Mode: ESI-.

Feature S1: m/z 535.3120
59.0138 58 C2H3O2-
61.9883 51
71.0138 14 C3H3O2-
73.0295 5 C3H5O2-
85.0294 7 C4H5O2-
89.0244 7 C3H5O3-
93.0346 11 C6H5O-
101.0245 9 C4H5O3-
113.0243 5 C5H5O3-
121.0294 3 C7H5O2-
137.0244 34 C7H5O3-
191.0559 5 C7H11O6-
475.2925 3 C24H43O9-
535.3121 100 C26H47O11- precursor
Call: Composition C26H47O11-; not identified further. CE 27.5.

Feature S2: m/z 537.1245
59.0138 4 C2H3O2-
123.0088 9
124.0166 20 C6H4O3-•
125.0244 43 C6H5O3-
149.0242 5 C8H5O3-
149.9958 36
168.0063 60 C7H4O5-•
169.0139 4 C7H5O5-
190.0271 6 C10H6O4-•
191.0556 7 C7H11O6-
205.0504 9 C11H9O4-
313.0561 4 C13H13O9-
331.0669 14 C13H15O10-
537.1241 100 C24H25O14- precursor
Call: Ion C24H25O14-, likely [M-H]- of C24H26O14; structure open. CE 27.5.

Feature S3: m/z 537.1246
59.0138 13 C2H3O2-
96.9601 18
123.0088 14
125.0244 20 C6H5O3-
151.0036 13
169.0143 24 C7H5O5-
191.0560 16 C7H11O6-
258.0167 31
259.0247 10 C13H7O6-
271.0229 16
273.0402 15 C14H9O6-
301.0352 100 C15H9O7-
331.0456 45 C16H11O8-
537.1228 30 C24H25O14- precursor
Call: Ion C24H25O14-, likely [M-H]- of C24H26O14; structure open. CE 27.5.

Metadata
Source given for the study: Coffea arabica
Acquired on: Q Exactive
Project: Reference metabolome of Coffea arabica, several tissues, redundant spectra removed
